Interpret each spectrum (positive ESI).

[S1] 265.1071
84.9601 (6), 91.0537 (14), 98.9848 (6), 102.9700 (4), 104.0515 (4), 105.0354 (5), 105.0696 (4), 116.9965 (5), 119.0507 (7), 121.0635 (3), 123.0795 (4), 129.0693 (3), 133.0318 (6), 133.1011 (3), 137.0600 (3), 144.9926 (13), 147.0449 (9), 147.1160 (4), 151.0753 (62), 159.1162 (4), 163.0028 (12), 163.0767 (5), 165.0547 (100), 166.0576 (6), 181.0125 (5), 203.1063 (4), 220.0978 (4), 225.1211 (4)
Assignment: The ion is C14H17O5+. Estimated probability 0.94. RT 3.9 min.
Peaks: 91.0537 C7H7+; 105.0696 C8H9+; 147.0449 C9H7O2+; 151.0753 C9H11O2+; 165.0547 C9H9O3+; 181.0125 C8H5O5+ loss of C6H12

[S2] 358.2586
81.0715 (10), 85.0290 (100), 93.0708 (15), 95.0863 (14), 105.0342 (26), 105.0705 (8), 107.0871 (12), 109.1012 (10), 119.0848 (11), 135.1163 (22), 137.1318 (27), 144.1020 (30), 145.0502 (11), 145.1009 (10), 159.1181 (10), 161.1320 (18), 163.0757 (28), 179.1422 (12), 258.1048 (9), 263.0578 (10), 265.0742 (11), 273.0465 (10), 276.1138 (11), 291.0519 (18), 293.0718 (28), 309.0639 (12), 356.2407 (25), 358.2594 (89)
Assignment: Level 3: CAR 12:1;O | C19H35NO5 | [M+H]+. RT 4.1 min.
Peaks: 85.0290 C4H5O2+; 93.0708 C7H9+; 95.0863 C7H11+; 105.0342 C7H5O+; 105.0705 C8H9+; 109.1012 C8H13+; 119.0848 C9H11+; 135.1163 C10H15+; 137.1318 C10H17+; 144.1020 C7H14NO2+; 145.0502 C6H9O4+; 145.1009 C11H13+; 161.1320 C12H17+; 163.0757 C10H11O2+; 179.1422 C12H19O+; 358.2594 precursor

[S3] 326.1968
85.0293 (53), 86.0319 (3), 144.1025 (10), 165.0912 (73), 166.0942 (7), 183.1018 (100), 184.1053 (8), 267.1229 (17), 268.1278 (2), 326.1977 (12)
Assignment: [M+H]+ of CAR 10:3;O, C17H27NO5 (rule-based lipid annotation). RT 4.2 min.
Peaks: 85.0293 C4H5O2+; 144.1025 C7H14NO2+; 165.0912 C10H13O2+; 183.1018 C10H15O3+; 267.1229 C14H19O5+ loss of C3H9N; 326.1977 precursor

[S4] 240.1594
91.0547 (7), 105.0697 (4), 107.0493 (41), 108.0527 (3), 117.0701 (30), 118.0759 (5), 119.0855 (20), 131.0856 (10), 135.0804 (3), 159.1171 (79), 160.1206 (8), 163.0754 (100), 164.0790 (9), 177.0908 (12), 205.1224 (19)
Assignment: Level 3: C13H18O3 | [M+NH4]+ | 2-Hydroxyibuprofen or isomer | CC(C(=O)O)c1ccc(CC(C)(C)O)cc1. Compound class: Phenylpropanoids and polyketides / Phenylpropanoic acids. RT 3.9 min.
Peaks: 91.0547 C7H7+; 107.0493 C7H7O+; 117.0701 C9H9+; 119.0855 C9H11+; 131.0856 C10H11+; 159.1171 C12H15+ loss of CH7NO3; 163.0754 C10H11O2+ loss of C3H11NO; 205.1224 C13H17O2+ loss of H2O + NH3

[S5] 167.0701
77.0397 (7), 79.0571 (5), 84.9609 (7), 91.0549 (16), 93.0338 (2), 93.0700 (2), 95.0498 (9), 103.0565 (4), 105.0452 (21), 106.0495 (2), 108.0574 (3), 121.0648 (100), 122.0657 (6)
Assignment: Ion C9H11O3+, likely [M+H]+ of C9H10O3; structure open. Estimated probability 0.92. RT 3.6 min.
Structure candidates for C9H10O3 [M+H]+, most likely first: 3-Methoxyphenylacetic acid, COc1cccc(CC(=O)O)c1 6%; 2-(4-hydroxyphenyl)propionic acid, CC(C(=O)O)c1ccc(O)cc1 6%; something else 88%
Peaks: 91.0549 C7H7+ loss of C2H4O3; 95.0498 C6H7O+ loss of C3H4O2; 121.0648 C8H9O+ loss of CH2O2

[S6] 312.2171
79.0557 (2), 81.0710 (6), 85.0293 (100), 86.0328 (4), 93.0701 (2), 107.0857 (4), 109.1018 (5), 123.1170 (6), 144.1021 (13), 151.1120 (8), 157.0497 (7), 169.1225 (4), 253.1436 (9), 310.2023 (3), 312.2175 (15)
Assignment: Fragments are those of a acylcarnitine. Mass fits CAR 10:2, C17H29NO4, as [M+H]+. The chain is known only by its carbons and double bonds. RT 4.2 min.
Peaks: 85.0293 C4H5O2+; 107.0857 C8H11+; 109.1018 C8H13+; 123.1170 C9H15+; 144.1021 C7H14NO2+; 151.1120 C10H15O+; 157.0497 C7H9O4+; 253.1436 C14H21O4+ loss of C3H9N; 312.2175 precursor

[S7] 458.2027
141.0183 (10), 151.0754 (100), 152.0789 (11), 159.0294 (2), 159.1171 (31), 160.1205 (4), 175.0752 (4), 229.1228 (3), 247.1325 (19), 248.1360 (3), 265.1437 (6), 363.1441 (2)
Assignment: Ion C21H32NO10+, likely [M+NH4]+ of C21H28O10; structure open. Likely class: Organooxygen compounds. Estimated probability 0.97. RT 3.7 min.
Structure candidates for C21H28O10 [M+NH4]+, most likely first: gamma-CEHC glucuronide, Cc1c(OC2OC(C(=O)O)C(O)C(O)C2O)cc2c(c1C)OC(C)(CCC(=O)O)CC2 45%; something else 55%
Peaks: 141.0183 C6H5O4+; 151.0754 C9H11O2+; 159.1171 C12H15+; 247.1325 C15H19O3+; 265.1437 C15H21O4+

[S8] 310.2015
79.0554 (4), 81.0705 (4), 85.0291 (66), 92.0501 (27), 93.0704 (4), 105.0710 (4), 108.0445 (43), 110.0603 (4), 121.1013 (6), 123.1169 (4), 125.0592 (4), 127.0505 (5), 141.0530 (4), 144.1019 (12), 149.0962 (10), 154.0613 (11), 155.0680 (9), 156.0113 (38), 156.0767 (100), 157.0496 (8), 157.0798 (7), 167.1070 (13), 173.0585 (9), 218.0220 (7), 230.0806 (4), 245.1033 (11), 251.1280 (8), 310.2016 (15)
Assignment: CAR 10:3, C17H27NO4, [M+H]+; acylcarnitine by its class-specific fragments. RT 3.9 min.
Peaks: 81.0705 C6H9+; 85.0291 C4H5O2+; 92.0501 C6H6N+; 108.0445 C6H6NO+; 110.0603 C6H8NO+; 121.1013 C9H13+; 144.1019 C7H14NO2+; 149.0962 C10H13O+; 157.0496 C7H9O4+; 167.1070 C10H15O2+; 251.1280 C14H19O4+ loss of C3H9N; 310.2016 precursor

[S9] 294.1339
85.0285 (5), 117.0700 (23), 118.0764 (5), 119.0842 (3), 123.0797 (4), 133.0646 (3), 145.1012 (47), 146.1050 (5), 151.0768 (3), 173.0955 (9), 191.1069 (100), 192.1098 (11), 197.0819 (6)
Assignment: The ion is C15H20NO5+. Estimated probability 0.99. RT 3.6 min.
Peaks: 85.0285 C4H5O2+; 117.0700 C9H9+; 145.1012 C11H13+; 173.0955 C12H13O+; 191.1069 C12H15O2+; 197.0819 C10H13O4+ loss of C5H7NO

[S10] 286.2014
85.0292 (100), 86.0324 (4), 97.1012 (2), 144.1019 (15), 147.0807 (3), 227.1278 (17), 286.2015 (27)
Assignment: The ion is C15H28NO4+. Likely class: Fatty Acyls. Estimated probability 1.00. RT 3.7 min.
Peaks: 85.0292 C4H5O2+; 144.1019 C7H14NO2+; 227.1278 C12H19O4+ loss of C3H9N; 286.2015 precursor

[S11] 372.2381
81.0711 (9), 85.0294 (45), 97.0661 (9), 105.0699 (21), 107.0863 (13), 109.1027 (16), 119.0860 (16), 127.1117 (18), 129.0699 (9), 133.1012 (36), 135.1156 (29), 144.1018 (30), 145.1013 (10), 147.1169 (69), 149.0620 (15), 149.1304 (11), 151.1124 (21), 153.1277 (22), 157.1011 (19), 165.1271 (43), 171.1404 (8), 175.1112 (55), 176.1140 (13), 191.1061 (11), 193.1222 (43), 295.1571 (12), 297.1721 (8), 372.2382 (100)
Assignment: Fragments are those of a acylcarnitine. Mass fits CAR 12:2;O2, C19H33NO6, as [M+H]+. The places of the oxygens and of any double bond are not determined. RT 3.9 min.
Peaks: 85.0294 C4H5O2+; 105.0699 C8H9+; 107.0863 C8H11+; 119.0860 C9H11+; 127.1117 C8H15O+; 129.0699 C10H9+; 133.1012 C10H13+; 144.1018 C7H14NO2+; 145.1013 C11H13+; 147.1169 C11H15+; 151.1124 C10H15O+; 153.1277 C10H17O+; 157.1011 C12H13+; 165.1271 C11H17O+; 175.1112 C12H15O+; 191.1061 C12H15O2+; 193.1222 C12H17O2+; 372.2382 precursor

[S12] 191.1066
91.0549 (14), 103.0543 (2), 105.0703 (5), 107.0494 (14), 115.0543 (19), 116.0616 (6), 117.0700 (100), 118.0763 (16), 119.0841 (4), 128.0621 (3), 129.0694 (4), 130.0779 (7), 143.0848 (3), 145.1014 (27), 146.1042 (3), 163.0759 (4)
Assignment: The ion is C12H15O2+. Possibly formed in the source. Estimated probability 1.00. Co-elutes with S9, which gives this ion as a fragment: possibly formed in the source. RT 3.6 min.
Peaks: 91.0549 C7H7+; 105.0703 C8H9+ loss of C4H6O2; 107.0494 C7H7O+ loss of C5H8O; 115.0543 C9H7+ loss of C3H8O2; 117.0700 C9H9+ loss of C3H6O2; 145.1014 C11H13+ loss of CH2O2; 163.0759 C10H11O2+ loss of C2H4

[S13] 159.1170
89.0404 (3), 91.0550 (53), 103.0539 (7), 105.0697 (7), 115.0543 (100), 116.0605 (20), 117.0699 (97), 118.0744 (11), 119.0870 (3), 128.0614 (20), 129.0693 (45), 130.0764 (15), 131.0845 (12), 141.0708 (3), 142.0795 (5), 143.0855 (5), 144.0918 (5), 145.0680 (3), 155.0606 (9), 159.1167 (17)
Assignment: The ion is C12H15+. Possibly formed in the source. Estimated probability 1.00. RT 4.0 min.
Peaks: 91.0550 C7H7+ loss of C5H8; 103.0539 C8H7+ loss of C4H8; 105.0697 C8H9+ loss of C4H6; 115.0543 C9H7+ loss of C3H8; 117.0699 C9H9+ loss of C3H6; 129.0693 C10H9+ loss of C2H6; 143.0855 C11H11+ loss of CH4; 159.1167 precursor

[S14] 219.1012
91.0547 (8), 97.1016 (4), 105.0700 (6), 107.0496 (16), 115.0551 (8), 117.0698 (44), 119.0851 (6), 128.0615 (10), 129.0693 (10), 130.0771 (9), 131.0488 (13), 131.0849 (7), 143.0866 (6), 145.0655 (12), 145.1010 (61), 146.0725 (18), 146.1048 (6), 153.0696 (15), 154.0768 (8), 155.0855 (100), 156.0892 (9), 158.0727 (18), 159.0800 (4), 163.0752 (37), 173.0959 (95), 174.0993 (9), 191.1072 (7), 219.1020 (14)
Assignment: The ion is C13H15O3+. Estimated probability 1.00. RT 3.6 min.
Peaks: 91.0547 C7H7+; 105.0700 C8H9+; 107.0496 C7H7O+; 115.0551 C9H7+; 117.0698 C9H9+; 119.0851 C9H11+; 128.0615 C10H8+•; 129.0693 C10H9+ loss of C3H6O3; 131.0488 C9H7O+ loss of C4H8O2; 131.0849 C10H11+ loss of C3H4O3; 143.0866 C11H11+ loss of C2H4O3; 145.0655 C10H9O+ loss of C3H6O2; 145.1010 C11H13+ loss of C2H2O3; 146.0725 C10H10O+•; 153.0696 C12H9+ loss of CH6O3; 155.0855 C12H11+ loss of CH2O2 + H2O; 158.0727 C11H10O+•; 159.0800 C11H11O+ loss of C2H4O2; 163.0752 C10H11O2+ loss of C3H4O; 173.0959 C12H13O+ loss of CH2O2; 191.1072 C12H15O2+ loss of CO; 219.1020 precursor

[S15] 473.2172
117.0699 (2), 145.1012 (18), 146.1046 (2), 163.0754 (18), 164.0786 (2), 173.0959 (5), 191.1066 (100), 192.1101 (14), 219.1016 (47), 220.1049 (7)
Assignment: The ion is C26H33O8+. Likely class: Phenylpropanoic acids. Estimated probability 0.98. RT 4.0 min.
Peaks: 145.1012 C11H13+; 163.0754 C10H11O2+; 173.0959 C12H13O+; 191.1066 C12H15O2+; 219.1016 C13H15O3+

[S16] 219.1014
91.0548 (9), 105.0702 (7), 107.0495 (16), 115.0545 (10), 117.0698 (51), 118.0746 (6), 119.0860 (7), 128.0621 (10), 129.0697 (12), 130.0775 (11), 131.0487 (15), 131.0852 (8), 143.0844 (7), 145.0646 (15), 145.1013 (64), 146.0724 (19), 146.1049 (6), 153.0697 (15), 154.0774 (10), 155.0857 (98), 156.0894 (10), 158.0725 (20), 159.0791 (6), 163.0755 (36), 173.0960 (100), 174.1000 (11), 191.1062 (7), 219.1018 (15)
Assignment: The ion is C13H15O3+. Estimated probability 1.00. Co-elutes with S15, which gives this ion as a fragment: possibly formed in the source. RT 4.1 min.
Peaks: 91.0548 C7H7+; 105.0702 C8H9+; 107.0495 C7H7O+; 115.0545 C9H7+; 117.0698 C9H9+; 119.0860 C9H11+; 129.0697 C10H9+ loss of C3H6O3; 130.0775 C10H10+•; 131.0487 C9H7O+ loss of C4H8O2; 131.0852 C10H11+ loss of C3H4O3; 145.0646 C10H9O+ loss of C3H6O2; 145.1013 C11H13+ loss of C2H2O3; 146.0724 C10H10O+•; 153.0697 C12H9+ loss of CH6O3; 154.0774 C12H10+•; 155.0857 C12H11+ loss of CH2O2 + H2O; 158.0725 C11H10O+•; 163.0755 C10H11O2+ loss of C3H4O; 173.0960 C12H13O+ loss of CH2O2; 191.1062 C12H15O2+ loss of CO; 219.1018 precursor

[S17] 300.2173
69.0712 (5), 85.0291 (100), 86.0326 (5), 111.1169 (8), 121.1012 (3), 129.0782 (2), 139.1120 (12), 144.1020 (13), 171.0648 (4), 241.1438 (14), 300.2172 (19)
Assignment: Fragments are those of a acylcarnitine. Mass fits CAR 9:1, C16H29NO4, as [M+H]+. RT 4.0 min.
Peaks: 85.0291 C4H5O2+; 111.1169 C8H15+; 139.1120 C9H15O+; 144.1020 C7H14NO2+; 171.0648 C8H11O4+; 241.1438 C13H21O4+ loss of C3H9N; 300.2172 precursor

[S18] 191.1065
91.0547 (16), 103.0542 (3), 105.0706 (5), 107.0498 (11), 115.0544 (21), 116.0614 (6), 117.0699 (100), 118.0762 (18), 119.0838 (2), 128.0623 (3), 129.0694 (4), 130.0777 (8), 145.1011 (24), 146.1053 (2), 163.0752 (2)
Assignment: The ion is C12H15O2+. Estimated probability 1.00. Co-elutes with S15, which gives this ion as a fragment: possibly formed in the source. RT 4.1 min.
Peaks: 91.0547 C7H7+; 105.0706 C8H9+ loss of C4H6O2; 107.0498 C7H7O+ loss of C5H8O; 115.0544 C9H7+ loss of C3H8O2; 117.0699 C9H9+ loss of C3H6O2; 145.1011 C11H13+ loss of CH2O2

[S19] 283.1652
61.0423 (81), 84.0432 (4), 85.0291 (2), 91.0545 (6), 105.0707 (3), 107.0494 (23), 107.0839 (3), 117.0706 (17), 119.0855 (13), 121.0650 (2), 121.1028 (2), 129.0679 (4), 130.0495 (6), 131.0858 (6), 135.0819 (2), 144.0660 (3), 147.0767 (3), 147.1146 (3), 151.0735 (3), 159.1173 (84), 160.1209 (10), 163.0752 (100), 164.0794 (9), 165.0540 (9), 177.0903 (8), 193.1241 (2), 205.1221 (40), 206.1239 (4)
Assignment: Ion C14H23N2O4+, likely [M+NH4]+ of C14H19NO4; structure open. Estimated probability 0.94. RT 4.0 min.
Peaks: 91.0545 C7H7+; 107.0494 C7H7O+; 117.0706 C9H9+; 119.0855 C9H11+; 130.0495 C5H8NO3+; 131.0858 C10H11+; 159.1173 C12H15+; 163.0752 C10H11O2+; 165.0540 C9H9O3+; 177.0903 C11H13O2+; 205.1221 C13H17O2+ loss of CH6N2O2

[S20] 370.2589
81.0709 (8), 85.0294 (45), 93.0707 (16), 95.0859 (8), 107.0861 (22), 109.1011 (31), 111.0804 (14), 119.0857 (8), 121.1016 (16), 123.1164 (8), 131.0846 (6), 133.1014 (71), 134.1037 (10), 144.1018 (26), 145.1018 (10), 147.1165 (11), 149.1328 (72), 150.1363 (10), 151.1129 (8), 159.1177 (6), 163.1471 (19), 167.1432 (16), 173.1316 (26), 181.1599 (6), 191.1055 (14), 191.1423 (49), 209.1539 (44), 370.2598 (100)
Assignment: acylcarnitine; CAR 13:2;O; C20H35NO5; [M+H]+. RT 4.2 min.
Peaks: 81.0709 C6H9+; 85.0294 C4H5O2+; 93.0707 C7H9+; 95.0859 C7H11+; 107.0861 C8H11+; 109.1011 C8H13+; 111.0804 C7H11O+; 119.0857 C9H11+; 121.1016 C9H13+; 123.1164 C9H15+; 133.1014 C10H13+; 144.1018 C7H14NO2+; 145.1018 C11H13+; 147.1165 C11H15+; 149.1328 C11H17+; 159.1177 C12H15+; 167.1432 C11H19O+; 173.1316 C13H17+; 191.1423 C13H19O+; 209.1539 C13H21O2+; 370.2598 precursor

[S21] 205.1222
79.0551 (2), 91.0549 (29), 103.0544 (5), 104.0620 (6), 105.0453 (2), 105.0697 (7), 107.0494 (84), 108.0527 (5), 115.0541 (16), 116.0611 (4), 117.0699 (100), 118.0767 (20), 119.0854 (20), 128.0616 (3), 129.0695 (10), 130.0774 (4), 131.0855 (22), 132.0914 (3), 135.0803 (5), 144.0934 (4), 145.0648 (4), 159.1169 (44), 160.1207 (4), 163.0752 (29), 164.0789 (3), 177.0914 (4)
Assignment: The ion is C13H17O2+. Likely class: Phenylpropanoic acids. Estimated probability 1.00. RT 4.0 min.
Peaks: 91.0549 C7H7+; 103.0544 C8H7+; 105.0697 C8H9+; 107.0494 C7H7O+ loss of C6H10O; 115.0541 C9H7+ loss of C4H10O2; 117.0699 C9H9+ loss of C4H8O2; 119.0854 C9H11+ loss of C4H6O2; 129.0695 C10H9+ loss of C3H8O2; 131.0855 C10H11+ loss of C3H6O2; 135.0803 C9H11O+ loss of C4H6O; 159.1169 C12H15+ loss of CH2O2; 163.0752 C10H11O2+ loss of C3H6

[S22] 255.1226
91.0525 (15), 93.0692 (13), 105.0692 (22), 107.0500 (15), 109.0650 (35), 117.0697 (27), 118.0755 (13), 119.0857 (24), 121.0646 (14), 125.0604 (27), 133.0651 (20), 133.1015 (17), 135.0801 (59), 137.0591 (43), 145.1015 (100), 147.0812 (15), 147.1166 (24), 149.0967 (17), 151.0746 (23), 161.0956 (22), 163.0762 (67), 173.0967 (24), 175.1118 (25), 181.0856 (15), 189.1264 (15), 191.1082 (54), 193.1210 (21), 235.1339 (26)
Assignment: Ion C13H19O5+, likely [M+H]+ of C13H18O5; structure open. Estimated probability 0.92. RT 3.6 min.
Peaks: 93.0692 C7H9+; 105.0692 C8H9+; 107.0500 C7H7O+; 109.0650 C7H9O+; 117.0697 C9H9+; 119.0857 C9H11+; 121.0646 C8H9O+; 125.0604 C7H9O2+; 133.0651 C9H9O+; 133.1015 C10H13+; 135.0801 C9H11O+; 137.0591 C8H9O2+; 145.1015 C11H13+; 147.0812 C10H11O+; 147.1166 C11H15+; 149.0967 C10H13O+; 151.0746 C9H11O2+; 161.0956 C11H13O+ loss of C2H6O4; 163.0762 C10H11O2+ loss of C3H8O3; 173.0967 C12H13O+ loss of CH6O4; 175.1118 C12H15O+ loss of CH4O4; 181.0856 C10H13O3+ loss of C3H6O2

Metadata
Organism or sample type: Homo sapiens
Mass spectrometer: impact
Study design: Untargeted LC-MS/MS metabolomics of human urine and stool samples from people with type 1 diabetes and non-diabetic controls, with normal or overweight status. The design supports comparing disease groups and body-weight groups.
Run details: method: C18 RP-UHPLC, positive mode, Bruker Maxis Impact; clinical group: non-type 1 diabetes; material: Urine
Title: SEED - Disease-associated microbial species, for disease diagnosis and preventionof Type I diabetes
